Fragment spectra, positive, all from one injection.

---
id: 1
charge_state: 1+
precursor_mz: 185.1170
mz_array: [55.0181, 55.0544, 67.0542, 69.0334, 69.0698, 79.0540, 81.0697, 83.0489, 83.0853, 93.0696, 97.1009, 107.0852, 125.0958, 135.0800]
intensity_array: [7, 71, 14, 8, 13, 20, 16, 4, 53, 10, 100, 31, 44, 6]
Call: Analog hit: Azelaic acid | O=C(O)CCCCCCCC(=O)O | [M+H-H2O]+ | delta +14.0157 | +CH2. That gives C10H17O3+. Likely change: one more CH2 (methylated form or homolog). Observed at 554 s.
Peak assignments: 55.0181: C3H3O+; 55.0544: C4H7+; 67.0542: C5H7+; 69.0334: C4H5O+; 69.0698: C5H9+; 79.0540: C6H7+; 81.0697: C6H9+; 83.0489: C5H7O+; 83.0853: C6H11+; 93.0696: C7H9+; 97.1009: C7H13+; 107.0852: C8H11+; 125.0958: C8H13O+; 135.0800: C9H11O+

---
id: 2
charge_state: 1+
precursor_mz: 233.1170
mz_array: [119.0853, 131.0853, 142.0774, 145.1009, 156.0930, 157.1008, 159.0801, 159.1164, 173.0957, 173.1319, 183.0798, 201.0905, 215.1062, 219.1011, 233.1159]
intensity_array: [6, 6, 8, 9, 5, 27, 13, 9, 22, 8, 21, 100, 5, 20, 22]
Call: The ion is C14H17O3+. (p = 1.00). Observed at 547 s.
Peak assignments: 119.0853: C9H11+; 131.0853: C10H11+; 145.1009: C11H13+; 157.1008: C12H13+; 159.0801: C11H11O+; 159.1164: C12H15+; 173.0957: C12H13O+; 183.0798: C13H11O+; 201.0905: C13H13O2+; 215.1062: C14H15O2+; 219.1011: C13H15O3+; 233.1159: C14H17O3+ (precursor)

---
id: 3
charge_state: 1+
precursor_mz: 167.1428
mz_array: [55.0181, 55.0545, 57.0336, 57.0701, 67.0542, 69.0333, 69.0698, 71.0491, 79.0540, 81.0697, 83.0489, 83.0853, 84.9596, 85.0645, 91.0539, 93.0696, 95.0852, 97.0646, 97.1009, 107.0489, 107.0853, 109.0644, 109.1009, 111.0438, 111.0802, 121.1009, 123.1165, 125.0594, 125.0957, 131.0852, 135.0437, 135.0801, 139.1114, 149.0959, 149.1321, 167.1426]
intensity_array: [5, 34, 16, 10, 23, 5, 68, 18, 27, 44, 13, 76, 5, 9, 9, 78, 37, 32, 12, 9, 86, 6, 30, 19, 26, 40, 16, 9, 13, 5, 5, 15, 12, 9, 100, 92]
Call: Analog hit: 12-Hydroxy lauric acid | O=C(O)CCCCCCCCCCCO | [M+H-2H2O]+ | delta -14.0157 | -CH2. Ion formula C11H19O+. The formula is firmer than the structure. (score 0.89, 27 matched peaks). Observed at 554 s.
Peak assignments: 55.0181: C3H3O+; 55.0545: C4H7+; 57.0336: C3H5O+; 57.0701: C4H9+; 67.0542: C5H7+; 69.0333: C4H5O+; 69.0698: C5H9+; 71.0491: C4H7O+; 79.0540: C6H7+; 81.0697: C6H9+; 83.0489: C5H7O+; 83.0853: C6H11+; 85.0645: C5H9O+; 91.0539: C7H7+; 93.0696: C7H9+; 95.0852: C7H11+; 97.0646: C6H9O+; 97.1009: C7H13+; 107.0853: C8H11+; 109.1009: C8H13+; 111.0802: C7H11O+; 121.1009: C9H13+; 123.1165: C9H15+; 125.0957: C8H13O+; 139.1114: C9H15O+; 149.1321: C11H17+; 167.1426: C11H19O+ (precursor)

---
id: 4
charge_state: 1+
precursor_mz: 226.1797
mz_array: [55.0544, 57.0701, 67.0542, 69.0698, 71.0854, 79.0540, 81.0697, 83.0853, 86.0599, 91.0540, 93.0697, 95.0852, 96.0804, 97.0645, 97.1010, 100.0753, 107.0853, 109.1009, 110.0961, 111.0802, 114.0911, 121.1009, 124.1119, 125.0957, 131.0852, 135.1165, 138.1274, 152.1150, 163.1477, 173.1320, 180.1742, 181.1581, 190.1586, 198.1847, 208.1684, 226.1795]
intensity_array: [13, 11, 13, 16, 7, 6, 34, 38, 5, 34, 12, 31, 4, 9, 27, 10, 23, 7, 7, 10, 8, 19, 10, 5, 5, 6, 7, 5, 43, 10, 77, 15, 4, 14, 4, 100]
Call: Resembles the [M+H-H2O]+ spectrum of FA 13:1;O2 (m/z 227.1642); the precursor differs by +HN -O. Ion formula C13H24NO2+. Likely change: O replaced by NH (such as acid to amide). Treat the relationship as a lead only. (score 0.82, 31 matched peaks). Observed at 546 s.
Peak assignments: 55.0544: C4H7+; 57.0701: C4H9+; 67.0542: C5H7+; 69.0698: C5H9+; 71.0854: C5H11+; 79.0540: C6H7+; 81.0697: C6H9+; 83.0853: C6H11+; 93.0697: C7H9+; 95.0852: C7H11+; 96.0804: C6H10N+; 97.0645: C6H9O+; 97.1010: C7H13+; 100.0753: C5H10NO+; 107.0853: C8H11+; 109.1009: C8H13+; 110.0961: C7H12N+; 111.0802: C7H11O+; 114.0911: C6H12NO+; 121.1009: C9H13+; 124.1119: C8H14N+; 125.0957: C8H13O+; 135.1165: C10H15+; 138.1274: C9H16N+; 163.1477: C12H19+; 180.1742: C12H22N+; 181.1581: C12H21O+; 226.1795: C13H24NO2+ (precursor)

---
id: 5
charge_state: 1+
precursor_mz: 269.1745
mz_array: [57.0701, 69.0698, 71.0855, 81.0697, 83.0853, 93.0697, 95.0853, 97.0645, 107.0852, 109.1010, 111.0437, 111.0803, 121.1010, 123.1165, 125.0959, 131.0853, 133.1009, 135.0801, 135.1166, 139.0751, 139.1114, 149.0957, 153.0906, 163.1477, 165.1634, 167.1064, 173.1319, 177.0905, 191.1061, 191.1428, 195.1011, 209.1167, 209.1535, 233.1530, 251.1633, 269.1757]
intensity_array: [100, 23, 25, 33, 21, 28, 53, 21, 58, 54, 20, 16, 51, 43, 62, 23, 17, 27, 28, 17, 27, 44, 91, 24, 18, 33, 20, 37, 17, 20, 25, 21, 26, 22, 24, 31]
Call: The ion is C15H25O4+. (p = 1.00). Observed at 553 s.
Peak assignments: 57.0701: C4H9+; 69.0698: C5H9+; 71.0855: C5H11+; 81.0697: C6H9+; 83.0853: C6H11+; 93.0697: C7H9+; 95.0853: C7H11+; 97.0645: C6H9O+; 107.0852: C8H11+; 109.1010: C8H13+; 111.0437: C6H7O2+; 111.0803: C7H11O+; 121.1010: C9H13+; 123.1165: C9H15+; 125.0959: C8H13O+; 131.0853: C10H11+; 133.1009: C10H13+; 135.0801: C9H11O+; 135.1166: C10H15+; 139.0751: C8H11O2+; 139.1114: C9H15O+; 149.0957: C10H13O+; 153.0906: C9H13O2+; 163.1477: C12H19+; 165.1634: C12H21+; 167.1064: C10H15O2+; 173.1319: C13H17+; 191.1061: C12H15O2+; 191.1428: C13H19O+; 195.1011: C11H15O3+; 209.1167: C12H17O3+; 209.1535: C13H21O2+; 233.1530: C15H21O2+; 251.1633: C15H23O3+; 269.1757: C15H25O4+ (precursor)

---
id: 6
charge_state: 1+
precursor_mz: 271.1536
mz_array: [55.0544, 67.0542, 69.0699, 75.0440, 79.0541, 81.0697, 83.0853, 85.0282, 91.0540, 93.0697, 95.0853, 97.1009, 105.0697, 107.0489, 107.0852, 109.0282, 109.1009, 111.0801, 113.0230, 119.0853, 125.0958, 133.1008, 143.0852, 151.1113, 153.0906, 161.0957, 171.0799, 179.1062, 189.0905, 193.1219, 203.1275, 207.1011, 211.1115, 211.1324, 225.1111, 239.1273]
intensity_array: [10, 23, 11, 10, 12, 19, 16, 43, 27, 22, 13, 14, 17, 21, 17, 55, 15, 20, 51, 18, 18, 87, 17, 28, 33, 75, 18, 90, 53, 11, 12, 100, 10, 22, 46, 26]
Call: The ion is C14H23O5+. (p = 1.00). Observed at 543 s.
Peak assignments: 55.0544: C4H7+; 67.0542: C5H7+; 69.0699: C5H9+; 75.0440: C3H7O2+; 79.0541: C6H7+; 81.0697: C6H9+; 83.0853: C6H11+; 85.0282: C4H5O2+; 91.0540: C7H7+; 93.0697: C7H9+; 95.0853: C7H11+; 97.1009: C7H13+; 105.0697: C8H9+; 107.0489: C7H7O+; 107.0852: C8H11+; 109.0282: C6H5O2+; 109.1009: C8H13+; 111.0801: C7H11O+; 113.0230: C5H5O3+; 119.0853: C9H11+; 125.0958: C8H13O+; 133.1008: C10H13+; 143.0852: C11H11+; 151.1113: C10H15O+; 153.0906: C9H13O2+; 161.0957: C11H13O+; 171.0799: C12H11O+; 179.1062: C11H15O2+; 189.0905: C12H13O2+; 193.1219: C12H17O2+; 203.1275: C10H19O4+; 207.1011: C12H15O3+; 211.1324: C12H19O3+; 225.1111: C12H17O4+; 239.1273: C13H19O4+

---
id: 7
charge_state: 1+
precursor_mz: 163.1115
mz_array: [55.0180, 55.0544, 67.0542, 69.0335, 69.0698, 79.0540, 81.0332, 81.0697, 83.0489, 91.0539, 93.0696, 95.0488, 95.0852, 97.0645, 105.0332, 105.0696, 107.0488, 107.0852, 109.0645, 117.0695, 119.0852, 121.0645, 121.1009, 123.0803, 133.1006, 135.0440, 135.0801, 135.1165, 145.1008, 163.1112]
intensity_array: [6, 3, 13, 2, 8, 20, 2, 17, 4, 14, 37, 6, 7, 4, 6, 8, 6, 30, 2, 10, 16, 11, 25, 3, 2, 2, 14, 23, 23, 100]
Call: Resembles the [M+H-2H2O]+ spectrum of Dihydrojasmonic Acid (CCCCCC1C(=O)CCC1CC(=O)O, m/z 177.1274); the precursor differs by -CH2. That gives C11H15O+. Observed at 549 s.
Peak assignments: 55.0180: C3H3O+; 55.0544: C4H7+; 67.0542: C5H7+; 69.0335: C4H5O+; 69.0698: C5H9+; 79.0540: C6H7+; 81.0332: C5H5O+; 81.0697: C6H9+; 83.0489: C5H7O+; 91.0539: C7H7+; 93.0696: C7H9+; 95.0488: C6H7O+; 95.0852: C7H11+; 97.0645: C6H9O+; 105.0696: C8H9+; 107.0488: C7H7O+; 107.0852: C8H11+; 109.0645: C7H9O+; 117.0695: C9H9+; 119.0852: C9H11+; 121.0645: C8H9O+; 121.1009: C9H13+; 123.0803: C8H11O+; 133.1006: C10H13+; 135.0801: C9H11O+; 135.1165: C10H15+; 145.1008: C11H13+; 163.1112: C11H15O+ (precursor)

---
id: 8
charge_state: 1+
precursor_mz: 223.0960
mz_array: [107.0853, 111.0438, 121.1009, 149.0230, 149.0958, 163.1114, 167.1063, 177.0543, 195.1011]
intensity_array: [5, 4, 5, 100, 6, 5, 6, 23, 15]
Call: The ion is C12H15O4+. (p = 1.00). Observed at 542 s.
Peak assignments: 107.0853: C8H11+; 111.0438: C6H7O2+; 121.1009: C9H13+; 149.0230: C8H5O3+; 149.0958: C10H13O+; 167.1063: C10H15O2+; 177.0543: C10H9O3+; 195.1011: C11H15O3+

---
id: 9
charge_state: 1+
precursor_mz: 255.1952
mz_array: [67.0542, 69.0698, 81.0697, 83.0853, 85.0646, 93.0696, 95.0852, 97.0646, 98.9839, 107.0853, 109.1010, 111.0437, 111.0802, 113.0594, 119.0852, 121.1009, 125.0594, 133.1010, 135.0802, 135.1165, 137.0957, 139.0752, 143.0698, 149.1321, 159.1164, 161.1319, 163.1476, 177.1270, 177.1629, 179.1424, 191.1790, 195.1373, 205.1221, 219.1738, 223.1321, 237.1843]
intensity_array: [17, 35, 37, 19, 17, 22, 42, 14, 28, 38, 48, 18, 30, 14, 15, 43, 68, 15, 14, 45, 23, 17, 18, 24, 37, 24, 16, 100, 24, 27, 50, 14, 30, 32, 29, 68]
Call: The ion is C15H27O3+. (p = 1.00). Observed at 553 s.
Peak assignments: 67.0542: C5H7+; 69.0698: C5H9+; 81.0697: C6H9+; 83.0853: C6H11+; 85.0646: C5H9O+; 93.0696: C7H9+; 95.0852: C7H11+; 97.0646: C6H9O+; 107.0853: C8H11+; 109.1010: C8H13+; 111.0437: C6H7O2+; 111.0802: C7H11O+; 113.0594: C6H9O2+; 119.0852: C9H11+; 121.1009: C9H13+; 125.0594: C7H9O2+; 133.1010: C10H13+; 135.0802: C9H11O+; 135.1165: C10H15+; 137.0957: C9H13O+; 139.0752: C8H11O2+; 143.0698: C7H11O3+; 149.1321: C11H17+; 159.1164: C12H15+; 161.1319: C12H17+; 163.1476: C12H19+; 177.1270: C12H17O+; 177.1629: C13H21+; 179.1424: C12H19O+; 191.1790: C14H23+; 195.1373: C12H19O2+; 219.1738: C15H23O+; 237.1843: C15H25O2+

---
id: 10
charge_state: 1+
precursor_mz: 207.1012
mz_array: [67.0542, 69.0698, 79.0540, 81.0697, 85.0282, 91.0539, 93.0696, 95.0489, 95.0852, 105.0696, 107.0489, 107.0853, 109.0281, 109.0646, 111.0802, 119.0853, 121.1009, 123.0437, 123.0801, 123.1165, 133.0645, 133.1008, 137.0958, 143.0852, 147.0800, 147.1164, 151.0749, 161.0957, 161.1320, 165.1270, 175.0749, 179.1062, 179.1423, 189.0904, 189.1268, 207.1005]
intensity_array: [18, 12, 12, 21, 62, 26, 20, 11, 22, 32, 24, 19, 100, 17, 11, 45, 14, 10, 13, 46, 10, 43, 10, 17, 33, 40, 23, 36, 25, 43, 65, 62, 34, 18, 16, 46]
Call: The ion is C12H15O3+. (p = 1.00) Co-elutes with scan 6, which gives this ion as a fragment: possibly formed in the source. Observed at 544 s.
Peak assignments: 67.0542: C5H7+; 69.0698: C5H9+; 79.0540: C6H7+; 81.0697: C6H9+; 85.0282: C4H5O2+; 91.0539: C7H7+; 93.0696: C7H9+; 95.0489: C6H7O+; 95.0852: C7H11+; 105.0696: C8H9+; 107.0489: C7H7O+; 107.0853: C8H11+; 109.0281: C6H5O2+; 109.0646: C7H9O+; 111.0802: C7H11O+; 119.0853: C9H11+; 121.1009: C9H13+; 123.0437: C7H7O2+; 123.0801: C8H11O+; 123.1165: C9H15+; 133.0645: C9H9O+; 133.1008: C10H13+; 137.0958: C9H13O+; 143.0852: C11H11+; 147.0800: C10H11O+; 151.0749: C9H11O2+; 161.0957: C11H13O+; 175.0749: C11H11O2+; 179.1062: C11H15O2+; 189.0904: C12H13O2+; 207.1005: C12H15O3+ (precursor)

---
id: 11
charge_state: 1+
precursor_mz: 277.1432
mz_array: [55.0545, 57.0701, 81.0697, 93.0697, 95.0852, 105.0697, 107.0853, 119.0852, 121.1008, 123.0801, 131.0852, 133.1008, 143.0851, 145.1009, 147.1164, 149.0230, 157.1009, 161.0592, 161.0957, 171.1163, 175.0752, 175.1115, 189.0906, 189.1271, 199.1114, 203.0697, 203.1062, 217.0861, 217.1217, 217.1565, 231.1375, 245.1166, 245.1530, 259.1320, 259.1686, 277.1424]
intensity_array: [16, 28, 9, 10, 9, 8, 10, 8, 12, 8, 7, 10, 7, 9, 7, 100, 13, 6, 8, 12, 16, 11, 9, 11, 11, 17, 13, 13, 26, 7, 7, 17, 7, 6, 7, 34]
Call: The ion is C16H21O4+. (p = 1.00). Observed at 553 s.
Peak assignments: 55.0545: C4H7+; 57.0701: C4H9+; 81.0697: C6H9+; 93.0697: C7H9+; 95.0852: C7H11+; 105.0697: C8H9+; 107.0853: C8H11+; 119.0852: C9H11+; 121.1008: C9H13+; 123.0801: C8H11O+; 131.0852: C10H11+; 133.1008: C10H13+; 143.0851: C11H11+; 145.1009: C11H13+; 147.1164: C11H15+; 149.0230: C8H5O3+; 157.1009: C12H13+; 161.0592: C10H9O2+; 161.0957: C11H13O+; 171.1163: C13H15+; 175.0752: C11H11O2+; 175.1115: C12H15O+; 189.0906: C12H13O2+; 189.1271: C13H17O+; 199.1114: C14H15O+; 203.0697: C12H11O3+; 203.1062: C13H15O2+; 217.0861: C13H13O3+; 217.1217: C14H17O2+; 231.1375: C15H19O2+; 245.1166: C15H17O3+; 259.1320: C16H19O3+; 277.1424: C16H21O4+ (precursor)

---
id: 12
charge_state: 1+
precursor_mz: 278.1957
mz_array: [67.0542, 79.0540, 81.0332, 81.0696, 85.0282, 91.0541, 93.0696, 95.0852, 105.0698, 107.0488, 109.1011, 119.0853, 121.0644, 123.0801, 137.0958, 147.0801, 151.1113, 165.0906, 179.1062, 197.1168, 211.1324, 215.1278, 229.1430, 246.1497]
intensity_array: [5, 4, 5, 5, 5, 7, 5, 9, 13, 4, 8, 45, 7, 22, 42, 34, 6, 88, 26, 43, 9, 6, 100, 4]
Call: Likely formula C13H24O5 ([M+NH4]+, ion C13H28NO5+). (p = 0.99). Observed at 556 s.
Peak assignments: 67.0542: C5H7+; 79.0540: C6H7+; 81.0332: C5H5O+; 81.0696: C6H9+; 85.0282: C4H5O2+; 91.0541: C7H7+; 93.0696: C7H9+; 95.0852: C7H11+; 105.0698: C8H9+; 107.0488: C7H7O+; 109.1011: C8H13+; 119.0853: C9H11+; 121.0644: C8H9O+; 123.0801: C8H11O+; 137.0958: C9H13O+; 147.0801: C10H11O+; 151.1113: C10H15O+; 165.0906: C10H13O2+; 179.1062: C11H15O2+; 197.1168: C11H17O3+; 211.1324: C12H19O3+; 215.1278: C11H19O4+; 229.1430: C12H21O4+

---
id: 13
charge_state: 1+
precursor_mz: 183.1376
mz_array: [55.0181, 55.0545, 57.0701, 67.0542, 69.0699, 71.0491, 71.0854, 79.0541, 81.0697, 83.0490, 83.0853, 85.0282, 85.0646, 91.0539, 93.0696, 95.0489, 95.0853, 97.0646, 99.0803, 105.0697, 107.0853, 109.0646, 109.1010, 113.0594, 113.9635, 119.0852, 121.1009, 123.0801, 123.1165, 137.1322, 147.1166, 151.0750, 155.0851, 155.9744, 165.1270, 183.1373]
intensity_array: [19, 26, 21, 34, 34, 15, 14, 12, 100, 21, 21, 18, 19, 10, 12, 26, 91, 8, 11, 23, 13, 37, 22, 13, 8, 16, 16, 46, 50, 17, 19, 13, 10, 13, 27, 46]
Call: The ion is C11H19O2+. (p = 1.00). Observed at 543 s.
Peak assignments: 55.0181: C3H3O+; 55.0545: C4H7+; 57.0701: C4H9+; 67.0542: C5H7+; 69.0699: C5H9+; 71.0491: C4H7O+; 71.0854: C5H11+; 79.0541: C6H7+; 81.0697: C6H9+; 83.0490: C5H7O+; 83.0853: C6H11+; 85.0282: C4H5O2+; 85.0646: C5H9O+; 91.0539: C7H7+; 93.0696: C7H9+; 95.0489: C6H7O+; 95.0853: C7H11+; 97.0646: C6H9O+; 99.0803: C6H11O+; 105.0697: C8H9+; 107.0853: C8H11+; 109.0646: C7H9O+; 109.1010: C8H13+; 113.0594: C6H9O2+; 119.0852: C9H11+; 121.1009: C9H13+; 123.0801: C8H11O+; 123.1165: C9H15+; 137.1322: C10H17+; 147.1166: C11H15+; 165.1270: C11H17O+; 183.1373: C11H19O2+ (precursor)

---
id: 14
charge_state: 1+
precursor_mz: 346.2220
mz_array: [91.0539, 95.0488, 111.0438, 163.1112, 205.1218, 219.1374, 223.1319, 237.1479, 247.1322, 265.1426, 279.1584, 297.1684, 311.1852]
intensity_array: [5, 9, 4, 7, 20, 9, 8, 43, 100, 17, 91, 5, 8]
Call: Likely formula C17H28O6 ([M+NH4]+, ion C17H32NO6+). (p = 0.99). Observed at 550 s.
Peak assignments: 91.0539: C7H7+; 95.0488: C6H7O+; 111.0438: C6H7O2+; 163.1112: C11H15O+; 219.1374: C14H19O2+; 237.1479: C14H21O3+; 247.1322: C15H19O3+; 265.1426: C15H21O4+; 279.1584: C16H23O4+; 297.1684: C16H25O5+; 311.1852: C17H27O5+

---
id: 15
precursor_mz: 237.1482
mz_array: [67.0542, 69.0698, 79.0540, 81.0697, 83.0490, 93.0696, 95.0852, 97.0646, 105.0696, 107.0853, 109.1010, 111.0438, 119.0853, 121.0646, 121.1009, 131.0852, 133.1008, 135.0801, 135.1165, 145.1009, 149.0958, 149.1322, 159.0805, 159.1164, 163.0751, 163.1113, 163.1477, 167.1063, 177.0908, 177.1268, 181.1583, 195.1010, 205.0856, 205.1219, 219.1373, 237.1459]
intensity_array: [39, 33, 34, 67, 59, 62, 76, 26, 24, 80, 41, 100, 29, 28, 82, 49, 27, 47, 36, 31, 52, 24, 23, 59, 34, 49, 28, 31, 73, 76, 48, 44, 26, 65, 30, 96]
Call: Unassigned. Observed at 546 s.

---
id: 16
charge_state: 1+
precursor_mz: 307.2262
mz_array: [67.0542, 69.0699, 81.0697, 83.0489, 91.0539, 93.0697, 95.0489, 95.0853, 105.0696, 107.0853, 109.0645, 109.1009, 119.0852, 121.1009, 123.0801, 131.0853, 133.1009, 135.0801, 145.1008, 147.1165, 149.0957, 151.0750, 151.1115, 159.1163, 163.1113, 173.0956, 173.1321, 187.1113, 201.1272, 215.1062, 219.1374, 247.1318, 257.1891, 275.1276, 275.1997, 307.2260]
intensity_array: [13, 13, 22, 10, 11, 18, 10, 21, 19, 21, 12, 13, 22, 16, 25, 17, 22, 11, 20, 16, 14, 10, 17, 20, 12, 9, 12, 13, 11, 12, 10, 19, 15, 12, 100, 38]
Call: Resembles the [M+H-2H2O]+ spectrum of FA 18:2;O3 (m/z 293.2111); the precursor differs by +CH2. That gives C19H31O3+. Most simply one more CH2 (methylated form or homolog), position undetermined. The formula is firmer than the structure. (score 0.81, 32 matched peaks). Observed at 546 s.
Peak assignments: 67.0542: C5H7+; 69.0699: C5H9+; 81.0697: C6H9+; 91.0539: C7H7+; 93.0697: C7H9+; 95.0489: C6H7O+; 95.0853: C7H11+; 105.0696: C8H9+; 107.0853: C8H11+; 109.0645: C7H9O+; 109.1009: C8H13+; 119.0852: C9H11+; 121.1009: C9H13+; 123.0801: C8H11O+; 131.0853: C10H11+; 133.1009: C10H13+; 135.0801: C9H11O+; 145.1008: C11H13+; 147.1165: C11H15+; 149.0957: C10H13O+; 151.1115: C10H15O+; 159.1163: C12H15+; 163.1113: C11H15O+; 173.1321: C13H17+; 257.1891: C18H25O+; 275.1997: C18H27O2+; 307.2260: C19H31O3+ (precursor)

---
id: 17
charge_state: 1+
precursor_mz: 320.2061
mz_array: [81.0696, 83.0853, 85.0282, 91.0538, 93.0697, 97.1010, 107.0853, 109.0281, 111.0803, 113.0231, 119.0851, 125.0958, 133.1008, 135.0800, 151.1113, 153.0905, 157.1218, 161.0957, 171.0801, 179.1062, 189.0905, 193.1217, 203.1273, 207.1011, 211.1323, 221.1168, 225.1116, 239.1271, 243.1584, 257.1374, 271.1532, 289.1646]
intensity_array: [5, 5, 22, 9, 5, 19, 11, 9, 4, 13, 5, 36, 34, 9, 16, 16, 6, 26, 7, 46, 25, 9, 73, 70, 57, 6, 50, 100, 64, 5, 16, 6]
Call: Likely formula C15H26O6 ([M+NH4]+, ion C15H30NO6+). (p = 0.99). Observed at 543 s.
Peak assignments: 81.0696: C6H9+; 83.0853: C6H11+; 85.0282: C4H5O2+; 91.0538: C7H7+; 93.0697: C7H9+; 97.1010: C7H13+; 107.0853: C8H11+; 109.0281: C6H5O2+; 111.0803: C7H11O+; 113.0231: C5H5O3+; 119.0851: C9H11+; 125.0958: C8H13O+; 133.1008: C10H13+; 135.0800: C9H11O+; 151.1113: C10H15O+; 153.0905: C9H13O2+; 157.1218: C9H17O2+; 161.0957: C11H13O+; 171.0801: C12H11O+; 189.0905: C12H13O2+; 193.1217: C12H17O2+; 203.1273: C10H19O4+; 207.1011: C12H15O3+; 211.1323: C12H19O3+; 221.1168: C13H17O3+; 225.1116: C12H17O4+; 239.1271: C13H19O4+; 243.1584: C13H23O4+; 257.1374: C13H21O5+; 271.1532: C14H23O5+; 289.1646: C14H25O6+

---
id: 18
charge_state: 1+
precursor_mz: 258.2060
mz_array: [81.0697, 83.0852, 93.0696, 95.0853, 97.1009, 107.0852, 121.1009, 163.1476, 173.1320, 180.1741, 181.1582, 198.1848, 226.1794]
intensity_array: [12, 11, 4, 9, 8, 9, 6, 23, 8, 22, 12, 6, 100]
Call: The ion is C14H28NO3+. (p = 1.00). Observed at 545 s.
Peak assignments: 81.0697: C6H9+; 83.0852: C6H11+; 93.0696: C7H9+; 95.0853: C7H11+; 97.1009: C7H13+; 107.0852: C8H11+; 121.1009: C9H13+; 163.1476: C12H19+; 173.1320: C13H17+; 180.1741: C12H22N+; 181.1582: C12H21O+; 198.1848: C12H24NO+; 226.1794: C13H24NO2+

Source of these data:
Source given for the study: environmental samples
Method: laboratory 16
Extract: PPL solid-phase extraction
Material: algae extract 45% in marine DOM
Data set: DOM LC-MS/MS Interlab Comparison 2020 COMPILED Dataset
